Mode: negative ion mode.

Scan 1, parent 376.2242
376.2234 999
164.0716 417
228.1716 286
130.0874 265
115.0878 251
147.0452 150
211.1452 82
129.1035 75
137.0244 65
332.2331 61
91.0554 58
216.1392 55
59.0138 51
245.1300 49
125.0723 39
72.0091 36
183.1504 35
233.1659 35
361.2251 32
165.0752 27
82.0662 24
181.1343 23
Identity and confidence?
The ion is C20H30N3O4-. Collision energy 27.5.
Annotated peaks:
  59.0138: C2H3O2-
  72.0091: C2H2NO2-
  82.0662: C5H8N-
  91.0554: C7H7-
  115.0878: C5H11N2O-
  125.0723: C6H9N2O-
  129.1035: C6H13N2O-
  130.0874: C6H12NO2-
  137.0244: C7H5O3-
  147.0452: C9H7O2-
  164.0716: C9H10NO2-
  181.1343: C10H17N2O- (C10H13NO3 lost)
  183.1504: C10H19N2O- (C10H11NO3 lost)
  211.1452: C11H19N2O2- (C9H11NO2 lost)
  216.1392: C14H18NO- (C6H12N2O3 lost)
  228.1716: C11H22N3O2- (C9H8O2 lost)
  233.1659: C14H21N2O- (C6H9NO3 lost)
  245.1300: C14H17N2O2- (C6H13NO2 lost)
  376.2234: C20H30N3O4- (precursor)

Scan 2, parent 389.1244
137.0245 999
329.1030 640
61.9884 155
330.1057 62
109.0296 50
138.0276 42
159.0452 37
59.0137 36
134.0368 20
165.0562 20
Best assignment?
The ion is C20H21O8-. Collision energy 27.5.
Annotated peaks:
  109.0296: C6H5O2-
  137.0245: C7H5O3-
  329.1030: C18H17O6- (C2H4O2 lost)

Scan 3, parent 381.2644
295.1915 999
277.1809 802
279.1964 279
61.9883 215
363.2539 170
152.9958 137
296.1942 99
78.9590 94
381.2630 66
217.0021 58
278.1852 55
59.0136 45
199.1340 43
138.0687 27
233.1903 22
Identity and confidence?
The ion is C22H37O5-. Likely class: Fatty Acyls. Collision energy 27.5.
Annotated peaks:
  59.0136: C2H3O2-
  199.1340: C11H19O3- (C11H18O2 lost)
  277.1809: C17H25O3- (C5H12O2 lost)
  279.1964: C17H27O3- (C5H10O2 lost)
  295.1915: C17H27O4- (C5H10O lost)
  363.2539: C22H35O4- (H2O lost)
  381.2630: C22H37O5- (precursor)

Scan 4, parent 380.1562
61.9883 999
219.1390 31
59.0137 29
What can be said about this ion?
Tentative composition C15H26NO10-. Collision energy 27.5.

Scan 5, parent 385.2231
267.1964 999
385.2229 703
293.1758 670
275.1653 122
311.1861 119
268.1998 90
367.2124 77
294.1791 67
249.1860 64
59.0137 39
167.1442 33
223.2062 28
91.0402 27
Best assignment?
The ion is C20H33O7-. Collision energy 27.5.
Annotated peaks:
  249.1860: C16H25O2- (C4H8O5 lost)
  267.1964: C16H27O3- (C4H6O4 lost)
  275.1653: C17H23O3- (C3H10O4 lost)
  293.1758: C17H25O4- (C3H8O3 lost)
  311.1861: C17H27O5- (C3H6O2 lost)
  367.2124: C20H31O6- (H2O lost)
  385.2229: C20H33O7- (precursor)

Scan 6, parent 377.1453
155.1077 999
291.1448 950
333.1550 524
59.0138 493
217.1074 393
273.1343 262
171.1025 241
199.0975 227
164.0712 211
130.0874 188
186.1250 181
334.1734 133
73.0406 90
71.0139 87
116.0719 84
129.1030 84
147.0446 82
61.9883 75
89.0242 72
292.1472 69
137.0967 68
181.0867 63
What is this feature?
Ion C16H25O10-, likely [M-H]- of C16H26O10; structure open. Collision energy 27.5.
Annotated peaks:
  59.0138: C2H3O2-
  71.0139: C3H3O2-
  89.0242: C3H5O3-
  137.0967: C9H13O-
  147.0446: C9H7O2-
  155.1077: C9H15O2-
  171.1025: C9H15O3-
  181.0867: C10H13O3- (C6H12O7 lost)
  199.0975: C10H15O4- (C6H10O6 lost)
  273.1343: C13H21O6- (C3H4O4 lost)
  291.1448: C13H23O7- (C3H2O3 lost)
  333.1550: C15H25O8- (CO2 lost)

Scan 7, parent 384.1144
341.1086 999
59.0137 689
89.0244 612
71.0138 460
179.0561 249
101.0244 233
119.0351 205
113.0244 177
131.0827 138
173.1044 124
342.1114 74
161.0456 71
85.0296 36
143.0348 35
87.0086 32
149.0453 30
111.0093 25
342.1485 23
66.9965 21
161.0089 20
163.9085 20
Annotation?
Tentative composition C13H22NO12-. Collision energy 27.5.
Annotated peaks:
  59.0137: C2H3O2-
  71.0138: C3H3O2-
  89.0244: C3H5O3-
  101.0244: C4H5O3-
  113.0244: C5H5O3-
  119.0351: C4H7O4-
  161.0456: C6H9O5-
  179.0561: C6H11O6-
  341.1086: C12H21O11- (HNCO lost)

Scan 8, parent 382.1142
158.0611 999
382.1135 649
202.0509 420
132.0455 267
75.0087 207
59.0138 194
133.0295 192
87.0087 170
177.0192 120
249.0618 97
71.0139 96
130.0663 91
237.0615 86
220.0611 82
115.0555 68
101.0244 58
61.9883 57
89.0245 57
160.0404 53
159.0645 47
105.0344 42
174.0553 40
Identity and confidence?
Ion C17H20NO9-, likely [M-H]- of C17H21NO9; structure open. Collision energy 27.5.
Structure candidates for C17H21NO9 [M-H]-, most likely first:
  O=C(O)C(Cc1c[nH]c2ccc(O)cc12)OC1OC(CO)C(O)C(O)C1O (in silico): 0.09
  O=C(O)C(CC1C(=O)Nc2ccccc21)OC1OC(CO)C(O)C(O)C1O (in silico): 0.03
  something else: 0.88
Annotated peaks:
  59.0138: C2H3O2-
  71.0139: C3H3O2-
  75.0087: C2H3O3-
  87.0087: C3H3O3-
  89.0245: C3H5O3-
  101.0244: C4H5O3-
  105.0344: C7H5O-
  115.0555: C9H7-
  130.0663: C9H8N-
  132.0455: C8H6NO-
  133.0295: C8H5O2-
  158.0611: C10H8NO-
  160.0404: C9H6NO2-
  174.0553: C10H8NO2-
  177.0192: C9H5O4-
  202.0509: C11H8NO3- (C6H12O6 lost)
  220.0611: C11H10NO4- (C6H10O5 lost)
  237.0615: C8H13O8- (C9H7NO lost)
  249.0618: C9H13O8- (C8H7NO lost)
  382.1135: C17H20NO9- (precursor)

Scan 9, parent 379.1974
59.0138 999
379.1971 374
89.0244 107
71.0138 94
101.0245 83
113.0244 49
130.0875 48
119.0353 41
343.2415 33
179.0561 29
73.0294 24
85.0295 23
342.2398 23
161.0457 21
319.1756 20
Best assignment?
The ion is C17H31O9-. Collision energy 27.5.
Annotated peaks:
  59.0138: C2H3O2-
  71.0138: C3H3O2-
  89.0244: C3H5O3-
  101.0245: C4H5O3-
  113.0244: C5H5O3-
  119.0353: C4H7O4-
  379.1971: C17H31O9- (precursor)

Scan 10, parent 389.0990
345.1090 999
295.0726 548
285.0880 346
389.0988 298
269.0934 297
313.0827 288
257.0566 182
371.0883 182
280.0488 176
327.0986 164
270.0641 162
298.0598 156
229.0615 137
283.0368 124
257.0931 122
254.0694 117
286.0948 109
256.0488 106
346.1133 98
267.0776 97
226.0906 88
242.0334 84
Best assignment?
Ion C18H17N2O8-, likely [M-H]- of C18H18N2O8; structure open. Collision energy 27.5.
Annotated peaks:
  229.0615: C12H9N2O3- (C6H8O5 lost)
  254.0694: C14H10N2O3-•
  256.0488: C13H8N2O4-•
  257.0566: C13H9N2O4- (C5H8O4 lost)
  257.0931: C14H13N2O3- (C4H4O5 lost)
  267.0776: C15H11N2O3- (C3H6O5 lost)
  269.0934: C15H13N2O3- (C3H4O5 lost)
  270.0641: C14H10N2O4-•
  280.0488: C15H8N2O4-•
  285.0880: C15H13N2O4- (C3H4O4 lost)
  295.0726: C16H11N2O4- (C2H6O4 lost)
  298.0598: C15H10N2O5-•
  313.0827: C16H13N2O5- (C2H4O3 lost)
  327.0986: C17H15N2O5- (CH2O3 lost)
  345.1090: C17H17N2O6- (CO2 lost)
  371.0883: C18H15N2O7- (H2O lost)
  389.0988: C18H17N2O8- (precursor)

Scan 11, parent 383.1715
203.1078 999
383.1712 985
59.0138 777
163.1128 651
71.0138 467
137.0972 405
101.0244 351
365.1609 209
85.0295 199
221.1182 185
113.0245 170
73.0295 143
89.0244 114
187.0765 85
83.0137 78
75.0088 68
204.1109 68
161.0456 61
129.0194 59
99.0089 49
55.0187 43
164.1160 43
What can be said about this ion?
Ion C19H27O8-, likely [M-H]- of C19H28O8; structure open. Collision energy 27.5.
Structure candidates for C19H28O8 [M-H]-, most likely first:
  Excoecarioside B, CC1C=CC2(O1)C(COC1OC(CO)C(O)C(O)C1O)=CC(=O)CC2(C)C: 0.12
  CC1=CC(=O)CC(C)(C)C1C=CC(=O)COC1OC(CO)C(O)C(O)C1O (in silico): 0.11
  something else: 0.77
Annotated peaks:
  55.0187: C3H3O-
  59.0138: C2H3O2-
  71.0138: C3H3O2-
  73.0295: C3H5O2-
  75.0088: C2H3O3-
  83.0137: C4H3O2-
  85.0295: C4H5O2-
  89.0244: C3H5O3-
  99.0089: C4H3O3-
  101.0244: C4H5O3-
  113.0245: C5H5O3-
  129.0194: C5H5O4-
  137.0972: C9H13O-
  161.0456: C6H9O5-
  163.1128: C11H15O-
  187.0765: C12H11O2- (C7H16O6 lost)
  203.1078: C13H15O2- (C6H12O6 lost)
  221.1182: C13H17O3- (C6H10O5 lost)
  365.1609: C19H25O7- (H2O lost)
  383.1712: C19H27O8- (precursor)

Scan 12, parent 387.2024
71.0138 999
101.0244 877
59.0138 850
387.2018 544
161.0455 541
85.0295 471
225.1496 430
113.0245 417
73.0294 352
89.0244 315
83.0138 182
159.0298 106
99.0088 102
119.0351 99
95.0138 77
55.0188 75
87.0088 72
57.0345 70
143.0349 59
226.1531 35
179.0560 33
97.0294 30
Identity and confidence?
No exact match. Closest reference: a known compound, CC(O)C=CC1C(C)C(OC2OC(CO)C(O)C(O)C2O)C(O)CC1(C)C ([M-H]- 389.2181), shifted by -2.0157 (-H2). So [M-H]- of C19H32O8. Collision energy 27.5.
Annotated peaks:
  55.0188: C3H3O-
  57.0345: C3H5O-
  59.0138: C2H3O2-
  71.0138: C3H3O2-
  73.0294: C3H5O2-
  83.0138: C4H3O2-
  85.0295: C4H5O2-
  87.0088: C3H3O3-
  89.0244: C3H5O3-
  95.0138: C5H3O2-
  97.0294: C5H5O2-
  99.0088: C4H3O3-
  101.0244: C4H5O3-
  113.0245: C5H5O3-
  119.0351: C4H7O4-
  143.0349: C6H7O4-
  159.0298: C6H7O5-
  161.0455: C6H9O5-
  225.1496: C13H21O3- (C6H10O5 lost)
  387.2018: C19H31O8- (precursor)

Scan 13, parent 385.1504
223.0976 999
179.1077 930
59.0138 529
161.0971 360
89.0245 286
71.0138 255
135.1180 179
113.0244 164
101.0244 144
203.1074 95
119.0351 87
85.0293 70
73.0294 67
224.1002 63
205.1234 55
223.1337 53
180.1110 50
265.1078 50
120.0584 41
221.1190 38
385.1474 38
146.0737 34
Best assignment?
Ion C18H25O9-, likely [M-H]- of C18H26O9; structure open. Collision energy 27.5.
Annotated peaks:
  59.0138: C2H3O2-
  71.0138: C3H3O2-
  73.0294: C3H5O2-
  85.0293: C4H5O2-
  89.0245: C3H5O3-
  101.0244: C4H5O3-
  113.0244: C5H5O3-
  119.0351: C4H7O4-
  135.1180: C10H15-
  161.0971: C11H13O-
  179.1077: C11H15O2-
  203.1074: C13H15O2- (C5H10O7 lost)
  205.1234: C13H17O2- (C5H8O7 lost)
  223.0976: C12H15O4- (C6H10O5 lost)
  223.1337: C13H19O3- (C5H6O6 lost)
  265.1078: C14H17O5- (C4H8O4 lost)
  385.1474: C18H25O9- (precursor)

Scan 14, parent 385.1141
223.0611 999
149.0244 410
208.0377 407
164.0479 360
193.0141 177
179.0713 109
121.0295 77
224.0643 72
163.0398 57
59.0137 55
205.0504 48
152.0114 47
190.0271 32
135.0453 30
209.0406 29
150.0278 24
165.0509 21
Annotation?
Ion C17H21O10-, likely [M-H]- of C17H22O10; structure open. Collision energy 27.5.
Structure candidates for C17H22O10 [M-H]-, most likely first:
  Sinapic acid O-glucoside, COc1cc(C=CC(=O)O)cc(OC)c1OC1OC(CO)C(O)C(O)C1O: 0.49
  Sinapoylhexoside, COc1cc(C=CC(=O)OC2OC(CO)C(O)C(O)C2O)cc(OC)c1O: 0.16
  something else: 0.35
Annotated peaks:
  59.0137: C2H3O2-
  121.0295: C7H5O2-
  149.0244: C8H5O3-
  163.0398: C9H7O3-
  164.0479: C9H8O3-•
  179.0713: C10H11O3-
  193.0141: C9H5O5- (C8H16O5 lost)
  205.0504: C11H9O4- (C6H12O6 lost)
  208.0377: C10H8O5-•
  223.0611: C11H11O5- (C6H10O5 lost)

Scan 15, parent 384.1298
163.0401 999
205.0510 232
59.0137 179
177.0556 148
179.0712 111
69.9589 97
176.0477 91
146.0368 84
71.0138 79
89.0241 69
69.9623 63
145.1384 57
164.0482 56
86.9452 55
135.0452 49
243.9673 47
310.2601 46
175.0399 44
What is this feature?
Tentative composition C17H22NO9-. Collision energy 27.5.
Annotated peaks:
  59.0137: C2H3O2-
  71.0138: C3H3O2-
  89.0241: C3H5O3-
  135.0452: C8H7O2-
  163.0401: C9H7O3-
  175.0399: C10H7O3-
  177.0556: C10H9O3-
  179.0712: C10H11O3-
  205.0510: C11H9O4- (C6H13NO5 lost)

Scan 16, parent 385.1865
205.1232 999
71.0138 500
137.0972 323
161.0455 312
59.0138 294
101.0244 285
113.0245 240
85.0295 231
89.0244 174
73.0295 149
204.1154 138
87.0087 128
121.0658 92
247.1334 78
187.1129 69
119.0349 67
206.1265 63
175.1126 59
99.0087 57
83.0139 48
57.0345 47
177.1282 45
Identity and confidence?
Ion C19H29O8-, likely [M-H]- of C19H30O8; structure open. Collision energy 27.5.
Annotated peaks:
  57.0345: C3H5O-
  59.0138: C2H3O2-
  71.0138: C3H3O2-
  73.0295: C3H5O2-
  83.0139: C4H3O2-
  85.0295: C4H5O2-
  87.0087: C3H3O3-
  89.0244: C3H5O3-
  99.0087: C4H3O3-
  101.0244: C4H5O3-
  113.0245: C5H5O3-
  119.0349: C4H7O4-
  121.0658: C8H9O-
  137.0972: C9H13O-
  161.0455: C6H9O5-
  175.1126: C12H15O-
  177.1282: C12H17O-
  187.1129: C13H15O- (C6H14O7 lost)
  204.1154: C13H16O2-•
  205.1232: C13H17O2- (C6H12O6 lost)
  247.1334: C15H19O3- (C4H10O5 lost)

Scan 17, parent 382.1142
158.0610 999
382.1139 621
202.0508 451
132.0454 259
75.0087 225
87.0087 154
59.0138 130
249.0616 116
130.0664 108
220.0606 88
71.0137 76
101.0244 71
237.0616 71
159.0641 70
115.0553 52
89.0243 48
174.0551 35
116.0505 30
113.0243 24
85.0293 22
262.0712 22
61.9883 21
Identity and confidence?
Ion C17H20NO9-, likely [M-H]- of C17H21NO9; structure open. Collision energy 27.5.
Structure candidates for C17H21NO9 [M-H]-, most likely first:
  O=C(O)C(Cc1c[nH]c2ccc(O)cc12)OC1OC(CO)C(O)C(O)C1O (in silico): 0.09
  O=C(O)C(CC1C(=O)Nc2ccccc21)OC1OC(CO)C(O)C(O)C1O (in silico): 0.03
  something else: 0.88
Annotated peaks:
  59.0138: C2H3O2-
  71.0137: C3H3O2-
  75.0087: C2H3O3-
  87.0087: C3H3O3-
  89.0243: C3H5O3-
  101.0244: C4H5O3-
  115.0553: C9H7-
  130.0664: C9H8N-
  132.0454: C8H6NO-
  158.0610: C10H8NO-
  202.0508: C11H8NO3- (C6H12O6 lost)
  237.0616: C8H13O8- (C9H7NO lost)
  249.0616: C9H13O8- (C8H7NO lost)
  382.1139: C17H20NO9- (precursor)

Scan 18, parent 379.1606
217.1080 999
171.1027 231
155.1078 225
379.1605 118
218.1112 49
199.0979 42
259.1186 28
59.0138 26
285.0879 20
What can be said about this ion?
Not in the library, but it fragments like [(2S,3R,4S,5S,6R)-3,4,5-trihydroxy-6-(hydroxymethyl)oxan-2-yl] (2E,6E)-8-hydroxy-2,6-dimethylocta-2,6-dienoate (CC(=CCO)CCC=C(C)C(=O)OC1OC(CO)C(O)C(O)C1O) offset by +34.0055 = +H2O2. Ion C16H27O10-, neutral C16H28O10. Treat the relationship as a lead only. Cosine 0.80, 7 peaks. Collision energy 27.5.
Annotated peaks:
  59.0138: C2H3O2-
  155.1078: C9H15O2-
  199.0979: C10H15O4- (C6H12O6 lost)
  217.1080: C10H17O5- (C6H10O5 lost)
  379.1605: C16H27O10- (precursor)

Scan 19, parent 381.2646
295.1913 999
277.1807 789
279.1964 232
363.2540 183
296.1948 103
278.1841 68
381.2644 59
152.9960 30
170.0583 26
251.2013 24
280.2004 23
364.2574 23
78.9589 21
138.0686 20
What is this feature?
Ion C22H37O5-, likely [M-H]- of C22H38O5; structure open. Collision energy 27.5.
Annotated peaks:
  277.1807: C17H25O3- (C5H12O2 lost)
  279.1964: C17H27O3- (C5H10O2 lost)
  295.1913: C17H27O4- (C5H10O lost)
  363.2540: C22H35O4- (H2O lost)
  381.2644: C22H37O5- (precursor)

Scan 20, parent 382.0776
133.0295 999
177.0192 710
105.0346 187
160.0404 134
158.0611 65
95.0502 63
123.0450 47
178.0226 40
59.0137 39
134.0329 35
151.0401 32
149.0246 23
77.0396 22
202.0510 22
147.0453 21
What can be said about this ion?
Formula only (level 4): C16H17NO10, [M-H]-. Collision energy 27.5.
Annotated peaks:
  95.0502: C6H7O-
  105.0346: C7H5O-
  123.0450: C7H7O2-
  133.0295: C8H5O2-
  158.0611: C10H8NO-
  160.0404: C9H6NO2-
  177.0192: C9H5O4-

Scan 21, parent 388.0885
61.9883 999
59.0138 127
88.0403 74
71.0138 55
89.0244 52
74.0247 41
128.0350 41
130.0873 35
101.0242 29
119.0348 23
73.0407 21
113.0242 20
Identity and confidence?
Tentative composition C15H18NO11-. Collision energy 27.5.
Annotated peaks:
  59.0138: C2H3O2-
  71.0138: C3H3O2-
  74.0247: C2H4NO2-
  88.0403: C3H6NO2-
  89.0244: C3H5O3-
  128.0350: C5H6NO3-

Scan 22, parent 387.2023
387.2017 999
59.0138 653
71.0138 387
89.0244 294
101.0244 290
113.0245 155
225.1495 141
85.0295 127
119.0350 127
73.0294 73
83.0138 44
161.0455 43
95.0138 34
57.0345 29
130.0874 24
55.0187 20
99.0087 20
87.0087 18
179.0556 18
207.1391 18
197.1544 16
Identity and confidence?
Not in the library, but it fragments like 2-(6-hydroxy-2,6-dimethylocta-2,7-dienoxy)-6-(hydroxymethyl)oxane-3,4,5-triol (C=CC(C)(O)CCC=C(C)COC1OC(CO)C(O)C(O)C1O) offset by +56.0262 = +C3H4O. So [M-H]- of C19H32O8. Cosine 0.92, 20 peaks. Collision energy 27.5.
Annotated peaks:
  55.0187: C3H3O-
  57.0345: C3H5O-
  59.0138: C2H3O2-
  71.0138: C3H3O2-
  73.0294: C3H5O2-
  83.0138: C4H3O2-
  85.0295: C4H5O2-
  87.0087: C3H3O3-
  89.0244: C3H5O3-
  95.0138: C5H3O2-
  99.0087: C4H3O3-
  101.0244: C4H5O3-
  113.0245: C5H5O3-
  119.0350: C4H7O4-
  161.0455: C6H9O5-
  207.1391: C13H19O2- (C6H12O6 lost)
  225.1495: C13H21O3- (C6H10O5 lost)
  387.2017: C19H31O8- (precursor)

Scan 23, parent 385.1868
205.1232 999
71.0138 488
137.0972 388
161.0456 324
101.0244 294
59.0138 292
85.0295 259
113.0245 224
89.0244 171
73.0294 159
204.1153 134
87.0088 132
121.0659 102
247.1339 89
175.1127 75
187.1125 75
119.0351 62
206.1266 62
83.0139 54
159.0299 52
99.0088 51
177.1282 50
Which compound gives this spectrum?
Ion C19H29O8-, likely [M-H]- of C19H30O8; structure open. Collision energy 27.5.
Annotated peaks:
  59.0138: C2H3O2-
  71.0138: C3H3O2-
  73.0294: C3H5O2-
  83.0139: C4H3O2-
  85.0295: C4H5O2-
  87.0088: C3H3O3-
  89.0244: C3H5O3-
  99.0088: C4H3O3-
  101.0244: C4H5O3-
  113.0245: C5H5O3-
  119.0351: C4H7O4-
  121.0659: C8H9O-
  137.0972: C9H13O-
  159.0299: C6H7O5-
  161.0456: C6H9O5-
  175.1127: C12H15O-
  177.1282: C12H17O-
  187.1125: C13H15O- (C6H14O7 lost)
  204.1153: C13H16O2-•
  205.1232: C13H17O2- (C6H12O6 lost)
  247.1339: C15H19O3- (C4H10O5 lost)

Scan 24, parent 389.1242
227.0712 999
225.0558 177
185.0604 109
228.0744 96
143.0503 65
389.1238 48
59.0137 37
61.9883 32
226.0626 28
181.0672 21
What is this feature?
[M-H]- of C20H22O8: Piceid, OCC1OC(Oc2cc(O)cc(C=Cc3ccc(O)cc3)c2)C(O)C(O)C1O, or an isomer much like it. Likely class: Stilbenes. Collision energy 27.5.
Structure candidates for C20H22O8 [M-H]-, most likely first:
  Piceid, OCC1OC(Oc2cc(O)cc(C=Cc3ccc(O)cc3)c2)C(O)C(O)C1O: 0.43
  E-Resveratroloside, OCC1OC(Oc2ccc(C=Cc3cc(O)cc(O)c3)cc2)C(O)C(O)C1O: 0.05
  something else: 0.52
Annotated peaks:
  143.0503: C10H7O-
  185.0604: C12H9O2-
  225.0558: C14H9O3- (C6H12O5 lost)
  227.0712: C14H11O3- (C6H10O5 lost)
  389.1238: C20H21O8- (precursor)

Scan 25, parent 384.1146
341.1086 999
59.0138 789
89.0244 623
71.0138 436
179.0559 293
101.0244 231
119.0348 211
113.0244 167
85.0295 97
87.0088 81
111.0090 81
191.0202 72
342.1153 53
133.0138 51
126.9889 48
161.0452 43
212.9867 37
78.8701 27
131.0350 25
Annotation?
Tentative composition C13H22NO12-. Likely class: Organooxygen compounds. Collision energy 27.5.
Annotated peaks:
  59.0138: C2H3O2-
  71.0138: C3H3O2-
  85.0295: C4H5O2-
  87.0088: C3H3O3-
  89.0244: C3H5O3-
  101.0244: C4H5O3-
  111.0090: C5H3O3-
  113.0244: C5H5O3-
  119.0348: C4H7O4-
  126.9889: CH3O7-
  133.0138: C4H5O5-
  161.0452: C6H9O5-
  179.0559: C6H11O6-
  191.0202: C6H7O7- (C7H15NO5 lost)
  341.1086: C12H21O11- (HNCO lost)

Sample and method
Source given for the study: Pinellia ternata
MS platform: Q Exactive
Data set: Reference metabolome of Pinellia ternata, several tissues, redundant spectra removed
